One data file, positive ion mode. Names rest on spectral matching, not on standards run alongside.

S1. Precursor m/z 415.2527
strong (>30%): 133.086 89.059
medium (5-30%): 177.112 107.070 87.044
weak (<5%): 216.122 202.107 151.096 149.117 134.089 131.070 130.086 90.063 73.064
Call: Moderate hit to Nonaethylene glycol, OCCOCCOCCOCCOCCOCCOCCOCCOCCO; C18H38O10 as [M+H]+. The formula is firmer than the structure. Class: Organic oxygen compounds / Organooxygen compounds. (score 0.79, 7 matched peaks). Eluted at 208 s.
Annotated peaks: 87.044 C4H7O2+ | 89.059 C4H9O2+ | 107.070 C4H11O3+ | 131.070 C6H11O3+ | 133.086 C6H13O3+ | 177.112 C8H17O4+

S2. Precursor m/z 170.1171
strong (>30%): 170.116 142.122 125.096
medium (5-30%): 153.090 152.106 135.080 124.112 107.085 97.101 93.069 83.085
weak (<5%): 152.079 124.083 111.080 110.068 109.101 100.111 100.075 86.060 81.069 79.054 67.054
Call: Composition C9H16NO2+; not identified further. Eluted at 209 s.
Annotated peaks: 67.054 C5H7+ (loss of C4H9NO2) | 79.054 C6H7+ (loss of C3H9NO2) | 81.069 C6H9+ (loss of C3H7NO2) | 83.085 C6H11+ (loss of C3H5NO2) | 86.060 C4H8NO+ (loss of C5H8O) | 93.069 C7H9+ (loss of C2H7NO2) | 97.101 C7H13+ (loss of C2H3NO2) | 100.075 C5H10NO+ (loss of C4H6O) | 100.111 C6H14N+ (loss of C3H2O2) | 107.085 C8H11+ (loss of CH5NO2) | 109.101 C8H13+ (loss of CH3NO2) | 111.080 C7H11O+ (loss of C2H5NO) | 124.112 C8H14N+ (loss of CH2O2) | 125.096 C8H13O+ (loss of CH3NO) | 135.080 C9H11O+ (loss of H2O + NH3) | 142.122 C8H16NO+ (loss of CO) | 152.106 C9H14NO+ (loss of H2O) | 153.090 C9H13O2+ (loss of NH3) | 170.116 precursor

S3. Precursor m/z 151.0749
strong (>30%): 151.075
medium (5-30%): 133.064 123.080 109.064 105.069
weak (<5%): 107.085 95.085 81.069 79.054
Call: Composition C9H11O2+; not identified further. Eluted at 219 s.
Annotated peaks: 79.054 C6H7+ (loss of C3H4O2) | 81.069 C6H9+ (loss of C3H2O2) | 95.085 C7H11+ (loss of C2O2) | 105.069 C8H9+ (loss of CH2O2) | 107.085 C8H11+ (loss of CO2) | 109.064 C7H9O+ (loss of C2H2O) | 123.080 C8H11O+ (loss of CO) | 133.064 C9H9O+ (loss of H2O) | 151.075 precursor

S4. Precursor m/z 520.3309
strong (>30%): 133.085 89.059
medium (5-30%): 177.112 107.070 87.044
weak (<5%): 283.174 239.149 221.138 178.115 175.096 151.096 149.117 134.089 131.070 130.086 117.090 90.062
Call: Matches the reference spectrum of undecaethylene glycol. Formula C22H46O12, ion [M+NH4]+, structure OCCOCCOCCOCCOCCOCCOCCOCCOCCOCCOCCO. Class: Organic oxygen compounds > Organooxygen compounds. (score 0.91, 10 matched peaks). Eluted at 227 s.
Annotated peaks: 87.044 C4H7O2+ | 89.059 C4H9O2+ | 131.070 C6H11O3+ | 133.085 C6H13O3+ | 175.096 C8H15O4+ | 177.112 C8H17O4+ | 221.138 C10H21O5+

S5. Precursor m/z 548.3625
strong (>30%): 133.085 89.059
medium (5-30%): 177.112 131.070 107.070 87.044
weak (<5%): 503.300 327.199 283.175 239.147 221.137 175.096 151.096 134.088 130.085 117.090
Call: Likely formula C24H50O12 ([M+NH4]+, ion C24H54NO12+). Class: Organooxygen compounds. Eluted at 229 s.
Annotated peaks: 87.044 C4H7O2+ | 89.059 C4H9O2+ | 107.070 C4H11O3+ | 131.070 C6H11O3+ | 133.085 C6H13O3+ | 177.112 C8H17O4+
Structure candidates for C24H50O12 [M+NH4]+, most likely first: CCOCCOCCOCCOCCOCCOCCOCCOCCOCCOCCOCCO (in silico) 0.13 | something else 0.87

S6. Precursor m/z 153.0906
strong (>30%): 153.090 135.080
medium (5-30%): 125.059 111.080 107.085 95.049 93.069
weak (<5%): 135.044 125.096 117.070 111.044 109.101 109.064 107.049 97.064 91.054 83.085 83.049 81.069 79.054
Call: Composition C9H13O2+; not identified further. Eluted at 230 s.
Annotated peaks: 79.054 C6H7+ (loss of C3H6O2) | 83.049 C5H7O+ (loss of C4H6O) | 83.085 C6H11+ (loss of C3H2O2) | 93.069 C7H9+ (loss of C2H4O2) | 95.049 C6H7O+ (loss of C3H6O) | 107.049 C7H7O+ (loss of C2H6O) | 107.085 C8H11+ (loss of CH2O2) | 109.064 C7H9O+ (loss of C2H4O) | 111.044 C6H7O2+ (loss of C3H6) | 111.080 C7H11O+ (loss of C2H2O) | 117.070 C9H9+ (loss of 2 H2O) | 125.059 C7H9O2+ (loss of C2H4) | 125.096 C8H13O+ (loss of CO) | 135.080 C9H11O+ (loss of H2O) | 153.090 precursor

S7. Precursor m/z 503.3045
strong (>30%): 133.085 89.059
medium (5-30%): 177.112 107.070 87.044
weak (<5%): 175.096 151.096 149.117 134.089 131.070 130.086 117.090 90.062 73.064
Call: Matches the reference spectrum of undecaethylene glycol. Formula C22H46O12, ion [M+H]+, structure OCCOCCOCCOCCOCCOCCOCCOCCOCCOCCOCCO. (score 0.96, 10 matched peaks). Eluted at 231 s.
Annotated peaks: 87.044 C4H7O2+ | 89.059 C4H9O2+ | 107.070 C4H11O3+ | 117.090 C6H13O2+ | 131.070 C6H11O3+ | 133.085 C6H13O3+ | 175.096 C8H15O4+ | 177.112 C8H17O4+

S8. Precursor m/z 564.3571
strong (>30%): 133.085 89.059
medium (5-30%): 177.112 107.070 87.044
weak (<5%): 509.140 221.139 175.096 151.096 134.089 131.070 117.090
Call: [M+NH4]+ of C24H50O13. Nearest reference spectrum dodecaethylene glycol, OCCOCCOCCOCCOCCOCCOCCOCCOCCOCCOCCOCCO; the fit is partial, so an isomer is as likely. (Organic oxygen compounds > Organooxygen compounds). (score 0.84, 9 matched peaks). Eluted at 239 s.
Annotated peaks: 87.044 C4H7O2+ | 89.059 C4H9O2+ | 117.090 C6H13O2+ | 131.070 C6H11O3+ | 133.085 C6H13O3+ | 175.096 C8H15O4+ | 177.112 C8H17O4+

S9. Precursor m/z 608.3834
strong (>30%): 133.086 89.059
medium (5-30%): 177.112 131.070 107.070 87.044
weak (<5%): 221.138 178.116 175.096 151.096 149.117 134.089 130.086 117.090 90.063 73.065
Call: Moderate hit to HO-PEG13-OH, OCCOCCOCCOCCOCCOCCOCCOCCOCCOCCOCCOCCOCCO; C26H54O14 as [M+NH4]+. The formula is firmer than the structure. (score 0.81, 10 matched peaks). Eluted at 247 s.
Annotated peaks: 73.065 C4H9O+ | 87.044 C4H7O2+ | 89.059 C4H9O2+ | 117.090 C6H13O2+ | 133.086 C6H13O3+ | 177.112 C8H17O4+ | 221.138 C10H21O5+

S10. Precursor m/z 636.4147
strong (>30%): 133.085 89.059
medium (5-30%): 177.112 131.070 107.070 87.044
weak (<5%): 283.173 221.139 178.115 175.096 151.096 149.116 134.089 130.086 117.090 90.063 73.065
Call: Likely formula C28H58O14 ([M+NH4]+, ion C28H62NO14+). Class: Organooxygen compounds. Eluted at 248 s.
Annotated peaks: 87.044 C4H7O2+ | 89.059 C4H9O2+ | 107.070 C4H11O3+ | 131.070 C6H11O3+ | 133.085 C6H13O3+ | 177.112 C8H17O4+
Structure candidates for C28H58O14 [M+NH4]+, most likely first: CCOCCOCCOCCOCCOCCOCCOCCOCCOCCOCCOCCOCCOCCO 0.19 | OCCOCCOCCOCCOCCOCCOCCCCOCCOCCOCCOCCOCCOCCO (in silico) 0.13 | something else 0.68

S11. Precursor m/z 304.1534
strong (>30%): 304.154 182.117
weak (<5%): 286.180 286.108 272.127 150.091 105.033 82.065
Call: Cocaine, C17H21NO4, [M+H]+, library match (level 2). SMILES COC(=O)C1C(OC(=O)c2ccccc2)CC2CCC1N2C No standard was run, so an isomer is possible. Class: Benzenoids > Benzene and substituted derivatives. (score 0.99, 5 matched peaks). Eluted at 254 s.
Annotated peaks: 82.065 C5H8N+ | 105.033 C7H5O+ benzoyl | 150.091 C9H12NO+ (loss of C8H10O3) | 182.117 C10H16NO2+ (loss of C7H6O2) | 272.127 C16H18NO3+ (loss of CH4O) | 304.154 precursor

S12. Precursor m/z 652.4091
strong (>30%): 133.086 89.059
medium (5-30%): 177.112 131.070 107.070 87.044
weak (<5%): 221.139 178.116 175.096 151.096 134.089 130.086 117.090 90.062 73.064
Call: C28H58O15, [M+NH4]+: HO-PEG14-OH or an isomer (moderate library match). OCCOCCOCCOCCOCCOCCOCCOCCOCCOCCOCCOCCOCCOCCO. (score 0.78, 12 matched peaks). Eluted at 255 s.
Annotated peaks: 73.064 C4H9O+ | 87.044 C4H7O2+ | 89.059 C4H9O2+ | 117.090 C6H13O2+ | 131.070 C6H11O3+ | 133.086 C6H13O3+ | 175.096 C8H15O4+ | 177.112 C8H17O4+

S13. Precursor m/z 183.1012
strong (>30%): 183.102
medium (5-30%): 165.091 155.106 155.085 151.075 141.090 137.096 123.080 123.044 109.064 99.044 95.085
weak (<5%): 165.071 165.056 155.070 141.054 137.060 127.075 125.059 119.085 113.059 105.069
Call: Likely formula C10H14O3 ([M+H]+, ion C10H15O3+). Eluted at 297 s.
Annotated peaks: 95.085 C7H11+ (loss of C3H4O3) | 99.044 C5H7O2+ (loss of C5H8O) | 105.069 C8H9+ (loss of C2H6O3) | 109.064 C7H9O+ (loss of C3H6O2) | 113.059 C6H9O2+ (loss of C4H6O) | 119.085 C9H11+ (loss of CH2O2 + H2O) | 123.044 C7H7O2+ (loss of C3H8O) | 123.080 C8H11O+ (loss of C2H4O2) | 125.059 C7H9O2+ (loss of C3H6O) | 127.075 C7H11O2+ (loss of C3H4O) | 137.060 C8H9O2+ (loss of C2H6O) | 137.096 C9H13O+ (loss of CH2O2) | 141.054 C7H9O3+ (loss of C3H6) | 141.090 C8H13O2+ (loss of C2H2O) | 151.075 C9H11O2+ (loss of CH4O) | 155.070 C8H11O3+ (loss of C2H4) | 155.106 C9H15O2+ (loss of CO) | 165.091 C10H13O2+ (loss of H2O) | 183.102 precursor

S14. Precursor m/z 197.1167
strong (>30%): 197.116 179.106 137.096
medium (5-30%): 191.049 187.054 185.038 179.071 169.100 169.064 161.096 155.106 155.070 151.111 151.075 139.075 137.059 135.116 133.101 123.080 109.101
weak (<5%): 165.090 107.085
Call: Composition C11H17O3+; not identified further. Eluted at 299 s.
Annotated peaks: 107.085 C8H11+ (loss of C3H6O3) | 109.101 C8H13+ (loss of C3H4O3) | 123.080 C8H11O+ (loss of C3H6O2) | 133.101 C10H13+ (loss of CH2O2 + H2O) | 135.116 C10H15+ (loss of CH2O3) | 137.059 C8H9O2+ (loss of C3H8O) | 137.096 C9H13O+ (loss of C2H4O2) | 139.075 C8H11O2+ (loss of C3H6O) | 151.075 C9H11O2+ (loss of C2H6O) | 151.111 C10H15O+ (loss of CH2O2) | 155.070 C8H11O3+ (loss of C3H6) | 155.106 C9H15O2+ (loss of C2H2O) | 161.096 C11H13O+ (loss of 2 H2O) | 165.090 C10H13O2+ (loss of CH4O) | 179.106 C11H15O2+ (loss of H2O) | 197.116 precursor

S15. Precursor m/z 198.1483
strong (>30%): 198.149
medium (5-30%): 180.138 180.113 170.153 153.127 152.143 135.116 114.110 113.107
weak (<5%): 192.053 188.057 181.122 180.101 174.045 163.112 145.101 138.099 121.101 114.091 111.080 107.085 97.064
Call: Composition C11H20NO2+; not identified further. Eluted at 303 s.
Annotated peaks: 97.064 C6H9O+ (loss of C5H11NO) | 107.085 C8H11+ (loss of C3H9NO2) | 111.080 C7H11O+ (loss of C4H9NO) | 114.091 C6H12NO+ (loss of C5H8O) | 121.101 C9H13+ (loss of C2H7NO2) | 135.116 C10H15+ (loss of CH5NO2) | 145.101 C11H13+ (loss of 2 H2O + NH3) | 152.143 C10H18N+ (loss of CH2O2) | 153.127 C10H17O+ (loss of CH3NO) | 163.112 C11H15O+ (loss of H2O + NH3) | 170.153 C10H20NO+ (loss of CO) | 180.113 C11H16O2+• | 180.138 C11H18NO+ (loss of H2O) | 181.122 C11H17O2+ (loss of NH3) | 198.149 precursor

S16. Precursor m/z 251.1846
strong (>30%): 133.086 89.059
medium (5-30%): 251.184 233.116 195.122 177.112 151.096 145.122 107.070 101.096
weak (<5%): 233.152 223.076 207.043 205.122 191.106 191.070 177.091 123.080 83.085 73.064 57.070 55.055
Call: [M+H]+ of Tetraethyleneglycol monobutyl ether (C12H26O5); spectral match. CCCCOCCOCCOCCOCCO. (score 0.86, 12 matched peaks). Eluted at 307 s.
Annotated peaks: 55.055 C4H7+ (loss of C8H20O5) | 57.070 C4H9+ (loss of C8H18O5) | 73.064 C4H9O+ (loss of C8H18O4) | 83.085 C6H11+ (loss of C6H16O5) | 89.059 C4H9O2+ (loss of C8H18O3) | 101.096 C6H13O+ (loss of C6H14O4) | 107.070 C4H11O3+ (loss of C8H16O2) | 133.086 C6H13O3+ (loss of C6H14O2) | 145.122 C8H17O2+ (loss of C4H10O3) | 151.096 C6H15O4+ (loss of C6H12O) | 177.112 C8H17O4+ (loss of C4H10O) | 195.122 C8H19O5+ (loss of C4H8) | 251.184 precursor

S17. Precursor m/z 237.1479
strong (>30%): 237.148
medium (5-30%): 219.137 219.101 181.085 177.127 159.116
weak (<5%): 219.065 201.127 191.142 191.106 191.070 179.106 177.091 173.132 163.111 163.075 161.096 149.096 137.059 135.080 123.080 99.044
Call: Likely formula C14H20O3 ([M+H]+, ion C14H21O3+). Eluted at 322 s.
Annotated peaks: 99.044 C5H7O2+ (loss of C9H14O) | 123.080 C8H11O+ (loss of C6H10O2) | 135.080 C9H11O+ (loss of C5H10O2) | 137.059 C8H9O2+ (loss of C6H12O) | 149.096 C10H13O+ (loss of C4H8O2) | 159.116 C12H15+ (loss of C2H6O3) | 161.096 C11H13O+ (loss of C3H8O2) | 163.075 C10H11O2+ (loss of C4H10O) | 163.111 C11H15O+ (loss of C3H6O2) | 173.132 C13H17+ (loss of CH2O2 + H2O) | 177.091 C11H13O2+ (loss of C3H8O) | 177.127 C12H17O+ (loss of C2H4O2) | 179.106 C11H15O2+ (loss of C3H6O) | 181.085 C10H13O3+ (loss of C4H8) | 191.106 C12H15O2+ (loss of C2H6O) | 191.142 C13H19O+ (loss of CH2O2) | 201.127 C14H17O+ (loss of 2 H2O) | 219.137 C14H19O2+ (loss of H2O) | 237.148 precursor

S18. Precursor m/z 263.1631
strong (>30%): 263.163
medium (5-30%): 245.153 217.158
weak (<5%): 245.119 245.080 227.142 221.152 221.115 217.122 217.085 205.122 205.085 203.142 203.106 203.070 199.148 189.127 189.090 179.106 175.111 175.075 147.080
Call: Likely formula C16H22O3 ([M+H]+, ion C16H23O3+). Eluted at 324 s.
Annotated peaks: 147.080 C10H11O+ (loss of C6H12O2) | 175.075 C11H11O2+ (loss of C5H12O) | 189.127 C13H17O+ (loss of C3H6O2) | 203.106 C13H15O2+ (loss of C3H8O) | 203.142 C14H19O+ (loss of C2H4O2) | 205.122 C13H17O2+ (loss of C3H6O) | 217.122 C14H17O2+ (loss of C2H6O) | 217.158 C15H21O+ (loss of CH2O2) | 221.152 C14H21O2+ (loss of C2H2O) | 245.153 C16H21O2+ (loss of H2O) | 263.163 precursor

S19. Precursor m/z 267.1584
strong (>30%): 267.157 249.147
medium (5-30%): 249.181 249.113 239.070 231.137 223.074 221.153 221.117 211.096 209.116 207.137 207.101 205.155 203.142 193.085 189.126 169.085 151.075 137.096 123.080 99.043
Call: Composition C15H23O4+; not identified further. Eluted at 338 s.
Annotated peaks: 99.043 C5H7O2+ (loss of C10H16O2) | 123.080 C8H11O+ (loss of C7H12O3) | 137.096 C9H13O+ (loss of C6H10O3) | 151.075 C9H11O2+ (loss of C6H12O2) | 169.085 C9H13O3+ (loss of C6H10O) | 189.126 C13H17O+ (loss of C2H6O3) | 193.085 C11H13O3+ (loss of C4H10O) | 203.142 C14H19O+ (loss of CH2O2 + H2O) | 207.101 C12H15O3+ (loss of C3H8O) | 207.137 C13H19O2+ (loss of C2H4O2) | 209.116 C12H17O3+ (loss of C3H6O) | 211.096 C11H15O4+ (loss of C4H8) | 221.117 C13H17O3+ (loss of C2H6O) | 221.153 C14H21O2+ (loss of CH2O2) | 231.137 C15H19O2+ (loss of 2 H2O) | 249.147 C15H21O3+ (loss of H2O) | 267.157 precursor

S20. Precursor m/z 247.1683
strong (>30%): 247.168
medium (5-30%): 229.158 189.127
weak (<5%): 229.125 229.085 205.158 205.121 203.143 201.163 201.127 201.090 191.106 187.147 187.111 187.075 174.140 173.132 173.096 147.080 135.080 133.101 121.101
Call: Composition C16H23O2+; not identified further. Eluted at 346 s.
Annotated peaks: 121.101 C9H13+ (loss of C7H10O2) | 133.101 C10H13+ (loss of C6H10O2) | 135.080 C9H11O+ (loss of C7H12O) | 147.080 C10H11O+ (loss of C6H12O) | 173.096 C12H13O+ (loss of C4H10O) | 173.132 C13H17+ (loss of C3H6O2) | 174.140 C13H18+• | 187.111 C13H15O+ (loss of C3H8O) | 187.147 C14H19+ (loss of C2H4O2) | 189.127 C13H17O+ (loss of C3H6O) | 191.106 C12H15O2+ (loss of C4H8) | 201.127 C14H17O+ (loss of C2H6O) | 201.163 C15H21+ (loss of CH2O2) | 203.143 C14H19O+ (loss of C2H4O) | 205.121 C13H17O2+ (loss of C3H6) | 205.158 C14H21O+ (loss of C2H2O) | 229.158 C16H21O+ (loss of H2O) | 247.168 precursor

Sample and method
Source given for the study: environmental samples
Acquired on: LTQ Orbitrap Elite
Material: aerosol
Method: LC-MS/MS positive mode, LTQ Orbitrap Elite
Site: Imperial Beach
Latitude and longitude as deposited: 32.58 N, 117.13 W
Setting: coastal air
Dataset: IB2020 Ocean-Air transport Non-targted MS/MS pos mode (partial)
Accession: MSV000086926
